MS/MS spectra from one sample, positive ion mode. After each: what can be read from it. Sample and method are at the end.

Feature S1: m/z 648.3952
main peaks, over 20%: 83.086 [C6H11+] 97.101 [C7H13+] 107.086 [C8H11+] 125.096 [C8H13O+] 153.091 [C9H13O2+] 189.112 [C9H17O4+] 227.128 [C12H19O4+] 397.223 [C21H33O7+] 415.234 [C21H35O8+] 443.265 [C23H39O8+] 613.360 [C32H53O11+ (loss of H2O + NH3)]. other peaks, up to 20%: 79.055 [C6H7+] 81.070 [C6H9+] 83.049 [C5H7O+] 89.060 [C4H9O2+] 91.055 93.070 [C7H9+] 95.086 [C7H11+] 109.101 [C8H13+] 111.081 [C7H11O+] 117.070 119.086 133.086 135.081 [C9H11O+] 143.107 [C8H15O2+] 171.102 [C9H15O3+] 171.138 217.144 [C11H21O4+] 245.139 [C12H21O5+] 273.169 379.212 425.253 447.347 [C28H47O4+] 448.350 549.305 [C30H45O9+ (loss of C2H13NO3)] 567.317 [C30H47O10+ (loss of C2H11NO2)].
Likely formula C32H54O12 ([M+NH4]+, ion C32H58NO12+). (p = 0.92). It comes off at 12.1 min.

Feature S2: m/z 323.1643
main peaks, over 20%: 105.070 [C8H9+] 107.049 [C7H7O+] 133.065 [C9H9O+ (loss of C12H14O2)] 151.076 [C9H11O2+ (loss of C12H12O)] 161.060 [C10H9O2+ (loss of C11H14O)] 176.083 [C11H12O2+•] 177.091 [C11H13O2+ (loss of C10H10O)] 323.164 [C21H23O3+ precursor]. other peaks, up to 20%: 79.055 [C6H7+] 91.054 [C7H7+] 95.049 [C6H7O+] 95.086 [C7H11+] 117.070 [C9H9+] 121.065 [C8H9O+] 129.070 [C10H9+ (loss of C11H14O3)] 131.086 [C10H11+ (loss of C11H12O3)] 136.052 145.065 [C10H9O+ (loss of C11H14O2)] 146.073 147.080 [C10H11O+ (loss of C11H12O2)] 157.065 [C11H9O+ (loss of C10H14O2)] 157.101 [C12H13+ (loss of C9H10O3)] 159.081 [C11H11O+ (loss of C10H12O2)] 171.081 [C12H11O+ (loss of C9H12O2)] 175.076 [C11H11O2+ (loss of C10H12O)] 185.096 [C13H13O+ (loss of C8H10O2)] 188.083 189.091 [C12H13O2+ (loss of C9H10O)] 201.091 [C13H13O2+ (loss of C8H10O)] 203.107 [C13H15O2+ (loss of C8H8O)] 215.107 [C14H15O2+ (loss of C7H8O)] 227.108 [C15H15O2+ (loss of C6H8O)] 230.130 243.102 [C15H15O3+ (loss of C6H8)] 269.117 [C17H17O3+ (loss of C4H6)] 281.117 [C18H17O3+ (loss of C3H6)].
The ion is best explained as C21H23O3+. It comes off at 11.6 min.

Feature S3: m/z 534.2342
main peaks, over 20%: 105.034 [C7H5O+] 149.060 [C9H9O2+]. other peaks, up to 20%: 113.060 [C6H9O2+] 193.086 [C11H13O3+] 307.117 351.145.
Likely formula C27H32O10 ([M+NH4]+, ion C27H36NO10+). Likely class: Benzene and substituted derivatives. (p = 0.94). It comes off at 11.9 min.
Candidates for C27H32O10 [M+NH4]+, with the chance of each: O=C(CCCC(=O)OCCOCCOC(=O)c1ccccc1)OCCOCCOC(=O)c1ccccc1 (in silico): 17% | CC(CC(=O)OCCOCCOC(=O)c1ccccc1)C(=O)OCCOCCOC(=O)c1ccccc1 (in silico): 3% | something else: 80%

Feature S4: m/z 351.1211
main peaks, over 20%: 351.121 [C16H24KO6+ precursor]. other peaks, up to 20%: 71.086 [C5H11+] 79.055 [C6H7+] 81.034 [C5H5O+] 81.070 [C6H9+] 83.049 [C5H7O+] 83.086 [C6H11+] 91.054 [C7H7+] 93.070 [C7H9+] 95.049 [C6H7O+] 95.086 [C7H11+] 97.065 [C6H9O+] 97.101 [C7H13+] 99.081 [C6H11O+] 105.070 [C8H9+] 107.086 [C8H11+] 109.065 [C7H9O+] 109.101 [C8H13+] 111.081 [C7H11O+] 119.086 [C9H11+] 121.101 [C9H13+] 123.080 [C8H11O+] 123.117 [C9H15+] 125.096 [C8H13O+] 133.101 [C10H13+] 135.080 [C9H11O+] 135.117 [C10H15+] 137.060 [C8H9O2+] 137.096 [C9H13O+] 145.102 [C11H13+] 147.117 [C11H15+] 149.096 [C10H13O+] 151.112 [C10H15O+] 161.133 [C12H17+ (loss of C4H7KO6)] 277.216 333.206.
Ion formula probably C16H24KO6+. (p = 0.63). It comes off at 12.0 min.

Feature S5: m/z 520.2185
main peaks, over 20%: 105.034 [C7H5O+] 149.060 [C9H9O2+]. other peaks, up to 20%: 99.044 [C5H7O2+] 193.086 [C11H13O3+] 293.102 337.129 [C17H21O7+ (loss of C9H13NO3)].
Likely formula C26H30O10 ([M+NH4]+, ion C26H34NO10+). Likely class: Benzene and substituted derivatives. (p = 0.97). It comes off at 11.6 min.
Candidates for C26H30O10 [M+NH4]+, with the chance of each: O=C(CCC(=O)OCCOCCOC(=O)c1ccccc1)OCCOCCOC(=O)c1ccccc1 (in silico): 23% | something else: 77%

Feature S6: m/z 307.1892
main peaks, over 20%: 71.086 [C5H11+] 81.070 [C6H9+] 93.070 [C7H9+] 95.086 [C7H11+] 99.081 [C6H11O+] 107.086 [C8H11+] 123.044 [C7H7O2+ (loss of C11H20O2)] 123.081 [C8H11O+ (loss of C10H16O3)] 145.101 [C11H13+ (loss of C7H14O4)] 191.107 [C12H15O2+ (loss of C6H12O2)] 209.118 [C12H17O3+ (loss of C6H10O)] 289.180 [C18H25O3+ (loss of H2O)] 307.189 [C18H27O4+ precursor]. other peaks, up to 20%: 79.055 [C6H7+] 81.034 [C5H5O+] 91.054 [C7H7+] 95.049 [C6H7O+] 97.065 [C6H9O+] 105.034 [C7H5O+] 105.070 [C8H9+] 109.065 [C7H9O+ (loss of C11H18O3)] 109.101 [C8H13+ (loss of C10H14O4)] 119.086 [C9H11+ (loss of C9H16O4)] 121.101 [C9H13+ (loss of C9H14O4)] 131.086 [C10H11+ (loss of C8H16O4)] 133.101 [C10H13+ (loss of C8H14O4)] 135.081 [C9H11O+ (loss of C9H16O3)] 135.117 [C10H15+ (loss of C8H12O4)] 137.096 [C9H13O+ (loss of C9H14O3)] 147.081 [C10H11O+ (loss of C8H16O3)] 149.096 [C10H13O+ (loss of C8H14O3)] 153.091 [C9H13O2+ (loss of C9H14O2)] 163.112 [C11H15O+ (loss of C7H12O3)] 165.091 [C10H13O2+ (loss of C8H14O2)] 173.096 [C12H13O+ (loss of C6H14O3)] 179.107 [C11H15O2+ (loss of C7H12O2)].
The ion is C18H27O4+. (p = 1.00). It comes off at 11.7 min.

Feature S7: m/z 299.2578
main peaks, over 20%: 71.086 [C5H11+] 79.054 [C6H7+] 81.070 [C6H9+] 83.086 [C6H11+] 91.054 [C7H7+] 93.070 [C7H9+] 95.086 [C7H11+] 97.101 [C7H13+] 105.070 [C8H9+ (loss of C10H26O3)] 107.086 [C8H11+ (loss of C10H24O3)] 109.101 [C8H13+ (loss of C10H22O3)] 119.086 [C9H11+ (loss of C9H24O3)] 121.101 [C9H13+ (loss of C9H22O3)] 133.101 [C10H13+ (loss of C8H22O3)] 135.117 [C10H15+ (loss of C8H20O3)] 137.096 [C9H13O+ (loss of C9H22O2)] 147.117 [C11H15+ (loss of C7H20O3)] 245.226 [C18H29+ (loss of 3 H2O)] 263.235. other peaks, up to 20%: 85.101 [C6H13+] 97.065 [C6H9O+] 99.044 99.081 [C6H11O+] 109.065 111.117 [C8H15+ (loss of C10H20O3)] 123.117 [C9H15+ (loss of C9H20O3)] 125.096 [C8H13O+ (loss of C10H22O2)] 149.133 [C11H17+ (loss of C7H18O3)] 151.112 157.102 161.133 [C12H17+ (loss of C6H18O3)] 175.148 179.034 217.195 235.206 299.257 [C18H35O3+ precursor].
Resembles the [M+H]+ spectrum of FA 18:2;O (m/z 297.2424); the precursor differs by +H2. So [M+H]+ of C18H34O3. The scaffold is a hypothesis. It comes off at 11.8 min.

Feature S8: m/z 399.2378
main peaks, over 20%: 81.070 [C6H9+] 83.086 [C6H11+] 97.101 [C7H13+] 107.086 [C8H11+] 109.101 [C8H13+] 125.096 [C8H13O+] 173.118 [C9H17O3+] 189.112 [C9H17O4+] 227.128 [C12H19O4+ (loss of C9H16O3)] 399.240 [C21H35O7+ precursor]. other peaks, up to 20%: 71.050 79.055 [C6H7+] 83.049 85.065 91.054 [C7H7+] 93.070 [C7H9+] 95.086 [C7H11+] 105.070 111.081 [C7H11O+] 119.086 [C9H11+] 121.101 135.080 [C9H11O+] 137.096 [C9H13O+] 143.107 [C8H15O2+] 147.117 153.092 [C9H13O2+] 155.107 [C9H15O2+] 171.102 [C9H15O3+].
The ion is C21H35O7+. Possibly formed in the source. (p = 0.94). It comes off at 11.5 min.

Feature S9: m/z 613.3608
main peaks, over 20%: 97.101 [C7H13+] 107.086 [C8H11+] 125.096 [C8H13O+] 135.117 [C10H15+] 163.112 [C11H15O+] 189.112 [C9H17O4+] 227.128 [C12H19O4+] 369.228 [C20H33O6+] 387.239 [C20H35O7+] 453.249 [C24H37O8+ (loss of C8H16O3)]. other peaks, up to 20%: 79.054 [C6H7+] 81.070 [C6H9+] 83.049 [C5H7O+] 83.086 [C6H11+] 91.054 [C7H7+] 93.070 [C7H9+] 95.049 95.086 [C7H11+] 105.070 [C8H9+] 107.049 109.101 [C8H13+] 117.070 [C9H9+] 119.086 [C9H11+] 121.101 [C9H13+] 133.101 [C10H13+] 135.081 [C9H11O+] 143.107 [C8H15O2+] 145.101 [C11H13+] 153.091 [C9H13O2+] 171.102 [C9H15O3+] 181.123 [C11H17O2+] 245.138 [C12H21O5+] 283.154 [C15H23O5+] 425.255 [C23H37O7+ (loss of C9H16O4)] 447.347 [C28H47O4+ (loss of C4H6O7)] 595.349 [C32H51O10+ (loss of H2O)].
Likely formula C32H52O11 ([M+H]+, ion C32H53O11+). (p = 0.92). It comes off at 11.4 min.

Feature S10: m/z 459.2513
main peaks, over 20%: 79.055 [C6H7+] 81.070 [C6H9+] 91.054 [C7H7+] 93.070 [C7H9+] 95.086 [C7H11+] 98.984 [H4O4P+] 105.070 [C8H9+] 107.086 [C8H11+] 109.101 [C8H13+] 119.086 [C9H11+] 121.101 [C9H13+] 127.016 [C2H8O4P+] 131.086 [C10H11+] 133.101 [C10H13+] 135.117 [C10H15+] 145.101 [C11H13+] 147.117 [C11H15+] 159.117 [C12H15+] 161.133 [C12H17+] 175.148 [C13H19+] 241.195 [C18H25+] 259.206 [C18H27O+] 333.243 [C21H33O3+ (loss of C2H7O4P)]. other peaks, up to 20%: 95.049 [C6H7O+] 123.081 [C8H11O+] 125.096 [C8H13O+] 149.096 [C10H13O+] 149.133 [C11H17+] 155.011 [C3H8O5P+] 157.102 [C12H13+] 171.117 [C13H15+] 173.132 [C13H17+] 183.042 [C5H12O5P+] 185.133 [C14H17+] 201.052 [C5H14O6P+] 447.350.
Likely formula C23H39O7P ([M+H]+, ion C23H40O7P+). Likely class: Glycerophospholipids. (p = 0.92). It comes off at 11.7 min.
Candidates for C23H39O7P [M+H]+, with the chance of each: CCC=CCC=CCC=CCC=CCCCCC(=O)OCC(O)COP(=O)(O)OCC (in silico): 15% | CCC=CCC=CCC=CCC=CCCCCC(=O)OC(CO)COP(=O)(O)OCC (in silico): 3% | something else: 82%

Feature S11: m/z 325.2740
main peaks, over 20%: 79.055 [C6H7+] 81.070 [C6H9+] 83.086 [C6H11+] 93.070 [C7H9+] 95.086 [C7H11+] 107.086 [C8H11+] 109.101 [C8H13+] 121.101 [C9H13+] 123.117 [C9H15+] 135.117 [C10H15+ (loss of C10H22O3)] 181.050 289.253 [C20H33O+ (loss of 2 H2O)] 307.263 [C20H35O2+ (loss of H2O)]. other peaks, up to 20%: 71.050 71.086 81.034 85.065 [C5H9O+] 91.054 [C7H7+] 97.065 [C6H9O+] 97.101 [C7H13+] 99.081 [C6H11O+] 105.070 [C8H9+] 111.081 [C7H11O+] 119.086 [C9H11+] 123.081 [C8H11O+] 125.096 [C8H13O+] 131.086 133.102 [C10H13+ (loss of C10H24O3)] 137.133 [C10H17+ (loss of C10H20O3)] 145.102 147.117 [C11H15+ (loss of C9H22O3)] 149.133 [C11H17+ (loss of C9H20O3)] 173.133 271.242 284.294 325.272 [C20H37O3+ precursor].
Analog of FA 20:2; mass difference +15.9949, +O. That gives C20H36O3 ([M+H]+). Most simply an extra oxygen (hydroxylated or oxidized form), position undetermined. The link is tentative. It comes off at 12.2 min.

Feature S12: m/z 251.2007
main peaks, over 20%: 71.086 [C5H11+ (loss of C11H16O2)] 79.055 [C6H7+ (loss of C10H20O2)] 81.070 [C6H9+ (loss of C10H18O2)] 85.065 [C5H9O+ (loss of C11H18O)] 91.054 [C7H7+ (loss of C9H20O2)] 93.070 [C7H9+ (loss of C9H18O2)] 95.049 [C6H7O+ (loss of C10H20O)] 95.086 [C7H11+ (loss of C9H16O2)] 97.065 [C6H9O+ (loss of C10H18O)] 99.044 [C5H7O2+ (loss of C11H20)] 105.070 [C8H9+ (loss of C8H18O2)] 107.086 [C8H11+ (loss of C8H16O2)] 109.065 [C7H9O+ (loss of C9H18O)] 109.101 [C8H13+ (loss of C8H14O2)] 119.086 [C9H11+ (loss of C7H16O2)] 121.065 [C8H9O+ (loss of C8H18O)] 121.101 [C9H13+ (loss of C7H14O2)] 123.081 [C8H11O+ (loss of C8H16O)] 123.117 [C9H15+ (loss of C7H12O2)] 127.112 [C8H15O+ (loss of C8H12O)] 131.086 [C10H11+ (loss of C6H16O2)] 133.101 [C10H13+ (loss of C6H14O2)] 135.081 [C9H11O+ (loss of C7H16O)] 145.102 147.117 [C11H15+ (loss of C5H12O2)] 149.096 [C10H13O+ (loss of C6H14O)] 165.128 [C11H17O+ (loss of C5H10O)] 215.180 [C16H23+ (loss of 2 H2O)] 233.154 233.190 [C16H25O+ (loss of H2O)] 251.201 [C16H27O2+ precursor]. other peaks, up to 20%: 71.050 [C4H7O+ (loss of C12H20O)] 99.081 [C6H11O+ (loss of C10H16O)] 111.081 [C7H11O+ (loss of C9H16O)] 135.117 [C10H15+ (loss of C6H12O2)] 159.117.
The ion is C16H27O2+. (p = 1.00). It comes off at 11.3 min.

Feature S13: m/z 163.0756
main peaks, over 20%: 119.049 [C8H7O+ (loss of C2H4O)] 163.076 [C10H11O2+ precursor]. other peaks, up to 20%: 89.039 91.054 [C7H7+ (loss of C3H4O2)] 93.070 95.049 105.034 [C7H5O+ (loss of C3H6O)] 107.049 107.086 109.065 [C7H9O+ (loss of C3H2O)] 117.034 121.101 135.044 [C8H7O2+ (loss of C2H4)] 145.029 145.102.
The ion is C10H11O2+. (p = 1.00). It comes off at 12.0 min.

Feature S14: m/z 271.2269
main peaks, over 20%: 79.055 [C6H7+ (loss of C10H24O3)] 81.070 [C6H9+ (loss of C10H22O3)] 83.086 [C6H11+ (loss of C10H20O3)] 91.054 [C7H7+ (loss of C9H24O3)] 93.070 [C7H9+ (loss of C9H22O3)] 95.086 [C7H11+ (loss of C9H20O3)] 97.065 [C6H9O+ (loss of C10H22O2)] 97.101 [C7H13+ (loss of C9H18O3)] 105.070 [C8H9+ (loss of C8H22O3)] 107.086 [C8H11+ (loss of C8H20O3)] 109.101 [C8H13+ (loss of C8H18O3)] 111.117 [C8H15+ (loss of C8H16O3)] 119.086 [C9H11+ (loss of C7H20O3)] 121.101 [C9H13+ (loss of C7H18O3)] 123.081 [C8H11O+ (loss of C8H20O2)] 123.117 [C9H15+ (loss of C7H16O3)] 133.101 [C10H13+ (loss of C6H18O3)] 135.117 [C10H15+ (loss of C6H16O3)] 147.117 [C11H15+ (loss of C5H16O3)] 151.112 161.133 217.196 [C16H25+ (loss of 3 H2O)] 235.206 [C16H27O+ (loss of 2 H2O)]. other peaks, up to 20%: 71.050 [C4H7O+] 71.086 [C5H11+] 85.065 [C5H9O+ (loss of C11H22O2)] 95.049 [C6H7O+ (loss of C10H24O2)] 99.081 [C6H11O+ (loss of C10H20O2)] 111.081 [C7H11O+ (loss of C9H20O2)] 113.060 [C6H9O2+ (loss of C10H22O)] 137.096 [C9H13O+ (loss of C7H18O2)] 137.133 [C10H17+ (loss of C6H14O3)] 145.102 149.133 [C11H17+ (loss of C5H14O3)] 165.128 175.149 [C13H19+ (loss of C3H12O3)].
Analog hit: 16-hydroxypalmitic acid | O=C(O)CCCCCCCCCCCCCCCO | [M+H]+ | delta -2.0157 | -H2. Ion C16H31O3+, neutral C16H30O3. Treat the relationship as a lead only. It comes off at 11.8 min.

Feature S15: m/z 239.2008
main peaks, over 20%: 81.070 [C6H9+ (loss of C9H18O2)] 95.086 [C7H11+ (loss of C8H16O2)] 97.101 [C7H13+ (loss of C8H14O2)] 109.101 [C8H13+ (loss of C7H14O2)] 123.117 [C9H15+ (loss of C6H12O2)] 203.180 [C15H23+ (loss of 2 H2O)] 221.190 [C15H25O+ (loss of H2O)]. other peaks, up to 20%: 71.050 [C4H7O+ (loss of C11H20O)] 71.086 [C5H11+ (loss of C10H16O2)] 79.055 [C6H7+ (loss of C9H20O2)] 83.086 [C6H11+ (loss of C9H16O2)] 85.065 [C5H9O+ (loss of C10H18O)] 91.054 [C7H7+ (loss of C8H20O2)] 93.070 [C7H9+ (loss of C8H18O2)] 95.050 [C6H7O+ (loss of C9H20O)] 97.065 [C6H9O+ (loss of C9H18O)] 99.081 [C6H11O+ (loss of C9H16O)] 105.070 [C8H9+ (loss of C7H18O2)] 107.086 [C8H11+ (loss of C7H16O2)] 109.065 [C7H9O+ (loss of C8H18O)] 111.081 [C7H11O+ (loss of C8H16O)] 111.117 [C8H15+ (loss of C7H12O2)] 119.086 [C9H11+ (loss of C6H16O2)] 121.101 [C9H13+ (loss of C6H14O2)] 123.081 [C8H11O+ (loss of C7H16O)] 125.096 [C8H13O+ (loss of C7H14O)] 133.101 135.117 [C10H15+ (loss of C5H12O2)] 137.096 [C9H13O+ (loss of C6H14O)] 137.133 [C10H17+ (loss of C5H10O2)] 147.117 151.112 [C10H15O+ (loss of C5H12O)] 161.133 [C12H17+ (loss of C3H10O2)] 193.195 [C14H25+ (loss of CH2O2)] 211.206 [C14H27O+ (loss of CO)] 239.201 [C15H27O2+ precursor].
The ion is C15H27O2+. (p = 1.00). It comes off at 12.0 min.

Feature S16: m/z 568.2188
main peaks, over 20%: 105.034 [C7H5O+] 149.060 [C9H9O2+] 193.086 [C11H13O3+].
Likely formula C30H30O10 ([M+NH4]+, ion C30H34NO10+). (p = 0.99). It comes off at 12.1 min.
Candidates for C30H30O10 [M+NH4]+, with the chance of each: O=C(OCCOCCOC(=O)c1ccccc1C(=O)OCCOCCOC(=O)c1ccccc1)c1ccccc1 (in silico): 19% | something else: 81%

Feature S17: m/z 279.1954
main peaks, over 20%: 79.055 [C6H7+] 81.070 [C6H9+ (loss of C11H18O3)] 93.070 [C7H9+ (loss of C10H18O3)] 95.086 [C7H11+ (loss of C10H16O3)] 105.070 [C8H9+ (loss of C9H18O3)] 107.086 [C8H11+ (loss of C9H16O3)] 109.065 [C7H9O+ (loss of C10H18O2)] 109.101 [C8H13+ (loss of C9H14O3)] 119.086 [C9H11+ (loss of C8H16O3)] 121.101 [C9H13+ (loss of C8H14O3)] 127.112 135.117 [C10H15+ (loss of C7H12O3)] 261.222 279.194 [C17H27O3+ precursor]. other peaks, up to 20%: 71.086 [C5H11+] 83.086 [C6H11+ (loss of C11H16O3)] 91.054 [C7H7+ (loss of C10H20O3)] 95.049 [C6H7O+ (loss of C11H20O2)] 97.065 [C6H9O+ (loss of C11H18O2)] 99.081 [C6H11O+ (loss of C11H16O2)] 111.081 123.117 [C9H15+ (loss of C8H12O3)] 125.096 [C8H13O+ (loss of C9H14O2)] 131.086 [C10H11+ (loss of C7H16O3)] 133.101 [C10H13+ (loss of C7H14O3)] 135.080 [C9H11O+ (loss of C8H16O2)] 145.101 [C11H13+ (loss of C6H14O3)] 147.117 [C11H15+ (loss of C6H12O3)] 149.096 [C10H13O+ (loss of C7H14O2)] 151.112 [C10H15O+ (loss of C7H12O2)] 155.107 163.112 [C11H15O+ (loss of C6H12O2)] 175.112 [C12H15O+ (loss of C5H12O2)] 181.123 243.211 261.185 [C17H25O2+ (loss of H2O)].
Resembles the [M+H]+ spectrum of FA 18:3;O (m/z 295.2268); the precursor differs by -CH4. So [M+H]+ of C17H26O3. Treat the relationship as a lead only. It comes off at 11.4 min.

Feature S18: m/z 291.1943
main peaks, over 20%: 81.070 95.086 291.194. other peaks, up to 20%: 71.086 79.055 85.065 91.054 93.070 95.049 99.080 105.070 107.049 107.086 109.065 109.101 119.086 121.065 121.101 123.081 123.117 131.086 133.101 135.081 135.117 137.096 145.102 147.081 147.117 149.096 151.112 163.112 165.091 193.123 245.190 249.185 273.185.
Unknown. It comes off at 12.0 min.

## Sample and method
Organism: Solanum lycopersicum
MS platform: Q Exactive
Material: Mesocarp
Method: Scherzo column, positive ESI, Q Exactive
Extract: methanol-water (1:1)
Project: Tomato Endophyte Positive Mode
